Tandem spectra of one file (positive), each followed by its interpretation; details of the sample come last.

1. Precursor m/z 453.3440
100.1120[4197] (C6H14N+)
182.1543[762] (C11H20NO+)
209.1652[9048] (C12H21N2O+)
210.1494[8672] (C12H20NO2+)
210.1670[1239]
211.1527[1107]
226.1917[2830] (C12H24N3O+)
227.1746[850] (C12H23N2O2+)
228.1599[923] (C12H22NO3+)
326.2806[2944] (C18H36N3O2+)
336.2282[3325] (C18H30N3O3+)
435.3336[4082] (C24H43N4O3+)
436.3365[1136]
453.3441[10000] (C24H45N4O4+ precursor)
Annotation: Composition C24H45N4O4+; not identified further. Likely class: Lactams. Retention time: 430 s.

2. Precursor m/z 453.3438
100.1120[4080] (C6H14N+)
182.1542[822] (C11H20NO+)
209.1651[9321] (C12H21N2O+)
210.1493[9414] (C12H20NO2+)
210.1671[1215]
211.1525[1177]
226.1916[3167] (C12H24N3O+)
227.1748[886] (C12H23N2O2+)
228.1597[934] (C12H22NO3+)
326.2805[3240] (C18H36N3O2+)
336.2282[3689] (C18H30N3O3+)
435.3334[4336] (C24H43N4O3+)
436.3365[1230]
453.3440[10000] (C24H45N4O4+ precursor)
Annotation: Composition C24H45N4O4+; not identified further. Retention time: 422 s.

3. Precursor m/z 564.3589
87.0438[3301] (C4H7O2+)
89.0595[10000] (C4H9O2+)
107.0701[1033]
110.0710[424]
113.0594[368]
122.0713[763]
123.0793[573]
124.0872[637]
131.0700[640] (C6H11O3+)
133.0858[6538] (C6H13O3+)
177.1129[550] (C8H17O4+)
253.1118[392]
281.1070[571]
Annotation: Tentative: dodecaethylene glycol (C24H50O13, [M+NH4]+), O(CCOCCOCCOCCO)CCOCCOCCOCCOCCOCCOCCOCCO, or a close isomer. Retention time: 368 s.

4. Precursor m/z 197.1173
93.0697[451] (C7H9+)
107.0854[2076] (C8H11+)
121.0647[315] (C8H9O+)
133.1012[2263] (C10H13+)
135.1169[3899] (C10H15+)
137.0960[337] (C9H13O+)
151.1119[476] (C10H15O+)
161.0962[2476] (C11H13O+)
179.1068[10000] (C11H15O2+)
197.1175[6816] (C11H17O3+ precursor)
Annotation: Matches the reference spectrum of Loliolide. Formula C11H16O3, ion [M+H]+, structure CC1(C)CC(O)CC2(C)OC(=O)C=C12. Retention time: 373 s.

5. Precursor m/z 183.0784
98.9840[10000] (H4O4P+)
116.9947[891]
127.0155[4783] (C2H8O4P+)
155.0469[1545] (C4H12O4P+)
183.0796[444] (C6H16O4P+ precursor)
Annotation: C6H15O4P, seen as [M+H]+; assigned to Triethyl phosphate, CCOP(=O)(OCC)OCC. Likely class: Organic phosphoric acids and derivatives. Retention time: 437 s.
Ranked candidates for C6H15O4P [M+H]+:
Triethyl phosphate, CCOP(=O)(OCC)OCC: 0.98
none of these: 0.02

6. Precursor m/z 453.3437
96.0806[869] (C6H10N+)
114.0913[3528] (C6H12NO+)
209.1650[6035] (C12H21N2O+)
210.1681[725]
226.1915[2498] (C12H24N3O+)
227.1756[1288] (C12H23N2O2+)
228.1596[2832] (C12H22NO3+)
322.2489[10000] (C18H32N3O2+)
323.2531[1886]
339.2755[1334] (C18H35N4O2+)
340.2577[1440]
435.3331[7964] (C24H43N4O3+)
436.3363[2290]
453.3437[7100] (C24H45N4O4+ precursor)
Annotation: Composition C24H45N4O4+; not identified further. Retention time: 395 s.

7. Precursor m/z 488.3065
59.0490[632] (C3H7O+)
87.0438[338]
89.0596[3098] (C4H9O2+)
107.0702[336]
117.0546[10000] (C5H9O3+)
118.0580[453]
122.0711[467]
133.0860[1832] (C6H13O3+)
161.0810[665] (C7H13O4+)
Annotation: Ion C21H46NO11+, likely [M+NH4]+ of C21H42O11; structure open. Likely class: Carboxylic acids and derivatives. Retention time: 416 s.
Ranked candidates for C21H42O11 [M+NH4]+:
CCOCCOCCOCCOCCOCCOCCOCCOCCOCC(=O)OC: 0.39
CCOC(=O)CCOCCOCCOCCOCCOCCOCCOCCOCCO: 0.25
none of these: 0.36

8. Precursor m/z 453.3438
100.1120[3960] (C6H14N+)
182.1543[804] (C11H20NO+)
209.1652[9287] (C12H21N2O+)
210.1493[9282] (C12H20NO2+)
210.1672[1199]
211.1525[1143]
226.1917[3142] (C12H24N3O+)
227.1749[830] (C12H23N2O2+)
228.1598[985] (C12H22NO3+)
326.2806[3220] (C18H36N3O2+)
336.2283[3708] (C18H30N3O3+)
435.3335[4238] (C24H43N4O3+)
436.3365[1197]
453.3440[10000] (C24H45N4O4+ precursor)
Annotation: Composition C24H45N4O4+; not identified further. Likely class: Lactams. Retention time: 413 s.

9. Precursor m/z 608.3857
87.0440[1205] (C4H7O2+)
89.0596[10000] (C4H9O2+)
107.0704[920]
131.0704[312]
133.0861[5239] (C6H13O3+)
177.1126[567] (C8H17O4+)
Annotation: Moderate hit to HO-PEG13-OH, C(COCCOCCOCCOCCOCCOCCOCCOCCOCCOCCO)OCCOCCO; C26H54O14 as [M+NH4]+. The formula is firmer than the structure. Retention time: 433 s.

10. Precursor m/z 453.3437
96.0807[686] (C6H10N+)
114.0913[3289] (C6H12NO+)
209.1651[5356] (C12H21N2O+)
210.1675[611]
226.1917[2311] (C12H24N3O+)
227.1748[1125] (C12H23N2O2+)
228.1597[2754] (C12H22NO3+)
322.2491[10000] (C18H32N3O2+)
323.2534[1592]
339.2759[1343] (C18H35N4O2+)
340.2580[1494]
435.3334[8057] (C24H43N4O3+)
436.3366[1956]
453.3440[7153] (C24H45N4O4+ precursor)
Annotation: Composition C24H45N4O4+; not identified further. Retention time: 369 s.

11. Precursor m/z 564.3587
87.0440[1576] (C4H7O2+)
89.0596[10000] (C4H9O2+)
107.0700[910]
117.0544[528]
122.0713[548]
124.0878[350]
133.0860[5981] (C6H13O3+)
177.1122[608] (C8H17O4+)
Annotation: Level 3: C24H50O13 | [M+NH4]+ | dodecaethylene glycol or isomer | C(COCCOCCOCCOCCOCCO)OCCOCCOCCOCCOCCOCCO. Compound class: Organic oxygen compounds > Organooxygen compounds. Retention time: 407 s.

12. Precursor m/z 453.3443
100.1121[3979] (C6H14N+)
182.1543[764] (C11H20NO+)
209.1653[8979] (C12H21N2O+)
210.1495[8931] (C12H20NO2+)
210.1672[1242]
211.1528[1140]
226.1918[2900] (C12H24N3O+)
227.1749[846] (C12H23N2O2+)
228.1600[909] (C12H22NO3+)
326.2808[3132] (C18H36N3O2+)
336.2284[3494] (C18H30N3O3+)
435.3338[3992] (C24H43N4O3+)
436.3370[1219]
453.3443[10000] (C24H45N4O4+ precursor)
Annotation: Composition C24H45N4O4+; not identified further. Retention time: 429 s.

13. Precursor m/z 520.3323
87.0438[1345] (C4H7O2+)
89.0595[10000] (C4H9O2+)
107.0701[927]
117.0545[589]
122.0716[390]
131.0704[310] (C6H11O3+)
133.0859[6157] (C6H13O3+)
177.1121[764] (C8H17O4+)
Annotation: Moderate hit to undecaethylene glycol, OCCOCCOCCOCCOCCOCCOCCOCCOCCOCCOCCO; C22H46O12 as [M+NH4]+. The formula is firmer than the structure. Belongs to Organooxygen compounds. Retention time: 384 s.

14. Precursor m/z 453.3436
100.1121[3948] (C6H14N+)
182.1543[834] (C11H20NO+)
209.1653[9321] (C12H21N2O+)
210.1495[8853] (C12H20NO2+)
210.1673[1220]
211.1527[1085]
226.1918[3079] (C12H24N3O+)
227.1750[865] (C12H23N2O2+)
228.1599[929] (C12H22NO3+)
326.2808[3179] (C18H36N3O2+)
336.2285[3674] (C18H30N3O3+)
435.3337[4219] (C24H43N4O3+)
436.3370[1181]
453.3443[10000] (C24H45N4O4+ precursor)
Annotation: Composition C24H45N4O4+; not identified further. Likely class: Lactams. Retention time: 412 s.

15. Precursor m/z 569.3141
122.0718[9184] (C8H10O+•)
507.2900[7161]
525.2880[10000] (C22H46NaO12+)
Annotation: C24H50O13, seen as [M+Na]+; assigned to dodecaethylene glycol, OCCOCCOCCOCCOCCOCCOCCOCCOCCOCCOCCOCCO. Likely class: Organooxygen compounds. Another ion of the same compound would help confirm this. Retention time: 411 s.

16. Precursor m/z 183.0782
98.9841[10000] (H4O4P+)
116.9948[911]
127.0156[5015] (C2H8O4P+)
155.0470[1514] (C4H12O4P+)
183.0797[453] (C6H16O4P+ precursor)
Annotation: C6H15O4P, seen as [M+H]+; assigned to Triethyl phosphate, CCOP(=O)(OCC)OCC. Likely class: Organic phosphoric acids and derivatives. Retention time: 435 s.
Ranked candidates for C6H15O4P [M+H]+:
Triethyl phosphate, CCOP(=O)(OCC)OCC: 0.98
none of these: 0.02

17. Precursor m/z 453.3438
96.0807[745] (C6H10N+)
114.0914[3352] (C6H12NO+)
209.1651[5708] (C12H21N2O+)
210.1677[671]
226.1917[2484] (C12H24N3O+)
227.1760[1195] (C12H23N2O2+)
228.1598[2810] (C12H22NO3+)
322.2493[10000] (C18H32N3O2+)
323.2535[1777]
339.2760[1271] (C18H35N4O2+)
340.2582[1545] (C18H34N3O3+)
435.3336[7979] (C24H43N4O3+)
436.3367[2140]
453.3441[6929] (C24H45N4O4+ precursor)
Annotation: Composition C24H45N4O4+; not identified further. Retention time: 376 s.

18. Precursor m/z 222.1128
57.0697[370]
74.0964[703] (C4H12N+)
148.0396[7535] (C8H6NO2+)
149.0235[10000] (C8H5O3+)
204.1022[7336] (C12H14NO2+)
222.1106[853] (C12H16NO3+ precursor)
Annotation: Ion C12H16NO3+, likely [M+H]+ of C12H15NO3; structure open. Likely class: Benzene and substituted derivatives. Retention time: 427 s.
Ranked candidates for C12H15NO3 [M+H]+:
2-(butylcarbamoyl)benzoic acid, CCCCNC(=O)c1ccccc1C(=O)O: 0.12
2-(2-methylpropylcarbamoyl)benzoic acid, CC(C)CNC(=O)c1ccccc1C(=O)O: 0.09
none of these: 0.79

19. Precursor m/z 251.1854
57.0333[429] (C3H5O+)
59.0490[10000] (C3H7O+)
117.0910[1753] (C6H13O2+)
149.0235[2262]
193.0136[359]
193.0502[490]
Annotation: Ion C12H27O5+, likely [M+H]+ of C12H26O5; structure open. Retention time: 402 s.
Ranked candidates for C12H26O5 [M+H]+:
Tetrapropylene glycol, CC(O)COC(C)COC(C)COC(C)CO: 0.48
CC(O)COCC(C)OC(C)COCC(C)O: 0.07
CC(O)COC(C)COCC(C)OCC(C)O: 0.04
1-[2-[2-(2-hydroxypropoxy)propoxy]propoxy]propan-2-ol, CC(O)COCC(C)OCC(C)OCC(C)O: 0.04
none of these: 0.37

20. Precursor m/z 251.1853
57.0332[623] (C3H5O+)
59.0490[10000] (C3H7O+)
117.0909[1570] (C6H13O2+)
135.0805[930] (C9H11O+)
149.0234[2964]
177.0909[410]
191.0698[359]
191.1062[556]
193.0135[1063]
193.0499[519]
205.0994[331]
205.1208[547]
223.1130[695]
233.1173[363]
Annotation: Ion C12H27O5+, likely [M+H]+ of C12H26O5; structure open. Likely class: Organooxygen compounds. Retention time: 409 s.
Ranked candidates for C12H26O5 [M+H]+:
Tetrapropylene glycol, CC(O)COC(C)COC(C)COC(C)CO: 0.48
CC(O)COCC(C)OC(C)COCC(C)O: 0.07
CC(O)COC(C)COCC(C)OCC(C)O: 0.04
1-[2-[2-(2-hydroxypropoxy)propoxy]propoxy]propan-2-ol, CC(O)COCC(C)OCC(C)OCC(C)O: 0.04
none of these: 0.37

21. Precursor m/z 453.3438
96.0807[759] (C6H10N+)
114.0913[3406] (C6H12NO+)
209.1651[5898] (C12H21N2O+)
210.1682[627]
226.1917[2593] (C12H24N3O+)
227.1760[1276] (C12H23N2O2+)
228.1597[2876] (C12H22NO3+)
322.2492[10000] (C18H32N3O2+)
323.2534[1735]
339.2759[1252] (C18H35N4O2+)
340.2581[1555]
435.3335[8154] (C24H43N4O3+)
436.3367[2065]
453.3440[6567] (C24H45N4O4+ precursor)
Annotation: Composition C24H45N4O4+; not identified further. Retention time: 387 s.

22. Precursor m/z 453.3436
96.0807[754] (C6H10N+)
114.0913[3347] (C6H12NO+)
209.1651[5869] (C12H21N2O+)
226.1917[2593] (C12H24N3O+)
227.1752[1187] (C12H23N2O2+)
228.1597[2747] (C12H22NO3+)
321.2653[637] (C18H33N4O+)
322.2491[10000] (C18H32N3O2+)
323.2533[1810]
339.2758[1292] (C18H35N4O2+)
340.2580[1561]
435.3334[8179] (C24H43N4O3+)
436.3366[2286]
453.3439[7119] (C24H45N4O4+ precursor)
Annotation: Composition C24H45N4O4+; not identified further. Retention time: 378 s.

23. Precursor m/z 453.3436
100.1120[1416] (C6H14N+)
114.0914[2913] (C6H12NO+)
209.1652[8174] (C12H21N2O+)
210.1484[3867] (C12H20NO2+)
226.1918[3284] (C12H24N3O+)
227.1762[1393] (C12H23N2O2+)
228.1598[2661] (C12H22NO3+)
322.2493[8594] (C18H32N3O2+)
323.2535[1415]
326.2806[1332] (C18H36N3O2+)
336.2285[1434] (C18H30N3O3+)
435.3336[8618] (C24H43N4O3+)
436.3367[2194]
453.3442[10000] (C24H45N4O4+ precursor)
Annotation: Composition C24H45N4O4+; not identified further. Retention time: 403 s.

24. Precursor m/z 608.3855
87.0440[1567] (C4H7O2+)
89.0596[10000] (C4H9O2+)
107.0702[964] (C4H11O3+)
122.0714[365]
131.0706[435] (C6H11O3+)
133.0861[5220] (C6H13O3+)
177.1117[726] (C8H17O4+)
Annotation: C26H54O14, seen as [M+NH4]+; assigned to HO-PEG13-OH, OCCOCCOCCOCCOCCOCCOCCOCCOCCOCCOCCOCCOCCO. Likely class: Organooxygen compounds. Retention time: 426 s.
Ranked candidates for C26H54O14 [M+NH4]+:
HO-PEG13-OH, OCCOCCOCCOCCOCCOCCOCCOCCOCCOCCOCCOCCOCCO: 0.96
none of these: 0.04

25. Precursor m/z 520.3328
87.0439[1405] (C4H7O2+)
89.0596[10000] (C4H9O2+)
107.0702[969]
117.0545[620]
122.0715[307]
123.0795[319]
131.0705[350] (C6H11O3+)
133.0860[5776] (C6H13O3+)
177.1125[656] (C8H17O4+)
Annotation: Neutral formula C22H46O12 ([M+NH4]+); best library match undecaethylene glycol, SMILES OCCOCCOCCOCCOCCOCCOCCOCCOCCOCCOCCO. (Organic oxygen compounds > Organooxygen compounds). Retention time: 383 s.

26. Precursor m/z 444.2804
59.0491[473] (C3H7O+)
87.0439[423] (C4H7O2+)
89.0596[2788] (C4H9O2+)
117.0546[10000] (C5H9O3+)
118.0578[352]
122.0712[756]
123.0792[442]
124.0869[383]
133.0860[2050] (C6H13O3+)
161.0808[536] (C7H13O4+)
426.2424[397]
Annotation: Ion C19H42NO10+, likely [M+NH4]+ of C19H38O10; structure open. Likely class: Carboxylic acids and derivatives. Retention time: 386 s.
Ranked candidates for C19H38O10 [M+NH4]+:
CCOC(=O)CCOCCOCCOCCOCCOCCOCCOCCO: 0.30
CCOCCOCCOCCOCCOCCOCCOCCOCC(=O)OC: 0.22
none of these: 0.48

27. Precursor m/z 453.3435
100.1119[3936] (C6H14N+)
209.1650[9170] (C12H21N2O+)
210.1492[7773] (C12H20NO2+)
210.1676[1259]
211.1524[1124]
226.1915[2859] (C12H24N3O+)
227.1753[959] (C12H23N2O2+)
228.1597[1078] (C12H22NO3+)
322.2488[960] (C18H32N3O2+)
326.2804[2703] (C18H36N3O2+)
336.2278[2954] (C18H30N3O3+)
435.3332[3943] (C24H43N4O3+)
436.3360[1451]
453.3436[10000] (C24H45N4O4+ precursor)
Annotation: Composition C24H45N4O4+; not identified further. Likely class: Lactams. Retention time: 404 s.

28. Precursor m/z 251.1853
59.0489[10000] (C3H7O+)
109.1009[358]
117.0909[1022] (C6H13O2+)
126.1273[411]
135.0805[992] (C9H11O+)
149.0234[3098]
149.0953[418] (C10H13O+)
191.0694[343]
191.1050[598]
193.0130[1010]
193.0494[679]
205.1208[550]
223.1130[674]
233.1168[381]
Annotation: Ion C12H27O5+, likely [M+H]+ of C12H26O5; structure open. Retention time: 412 s.
Ranked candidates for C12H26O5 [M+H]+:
Tetrapropylene glycol, CC(O)COC(C)COC(C)COC(C)CO: 0.48
CC(O)COCC(C)OC(C)COCC(C)O: 0.07
CC(O)COC(C)COCC(C)OCC(C)O: 0.04
1-[2-[2-(2-hydroxypropoxy)propoxy]propoxy]propan-2-ol, CC(O)COCC(C)OCC(C)OCC(C)O: 0.04
none of these: 0.37

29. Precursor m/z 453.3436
96.0807[761] (C6H10N+)
114.0913[3450] (C6H12NO+)
209.1650[5640] (C12H21N2O+)
210.1678[656]
226.1916[2520] (C12H24N3O+)
227.1759[1262] (C12H23N2O2+)
228.1596[2820] (C12H22NO3+)
322.2491[10000] (C18H32N3O2+)
323.2532[1761]
339.2758[1387] (C18H35N4O2+)
340.2578[1526]
435.3333[8145] (C24H43N4O3+)
436.3365[2102]
453.3438[6924] (C24H45N4O4+ precursor)
Annotation: Composition C24H45N4O4+; not identified further. Retention time: 385 s.

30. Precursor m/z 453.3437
96.0805[656] (C6H10N+)
114.0912[3115] (C6H12NO+)
209.1648[5356] (C12H21N2O+)
226.1913[2407] (C12H24N3O+)
227.1756[1118] (C12H23N2O2+)
228.1594[2559] (C12H22NO3+)
321.2647[588] (C18H33N4O+)
322.2487[10000] (C18H32N3O2+)
323.2534[1385]
339.2753[1425] (C18H35N4O2+)
340.2578[1599]
435.3327[8350] (C24H43N4O3+)
436.3360[1782]
453.3433[7070] (C24H45N4O4+ precursor)
Annotation: Composition C24H45N4O4+; not identified further. Likely class: Lactams. Retention time: 368 s.

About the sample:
Source given for the study: environmental samples
Acquired on: Q Exactive
Study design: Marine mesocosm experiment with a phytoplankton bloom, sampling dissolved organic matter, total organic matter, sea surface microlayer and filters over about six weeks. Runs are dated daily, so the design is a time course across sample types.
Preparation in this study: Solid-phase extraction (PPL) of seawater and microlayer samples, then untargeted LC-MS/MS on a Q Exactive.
Material: total organic matter
Setting: seaspray mesocosm
Extract: solid-phase extraction (PPL)
Data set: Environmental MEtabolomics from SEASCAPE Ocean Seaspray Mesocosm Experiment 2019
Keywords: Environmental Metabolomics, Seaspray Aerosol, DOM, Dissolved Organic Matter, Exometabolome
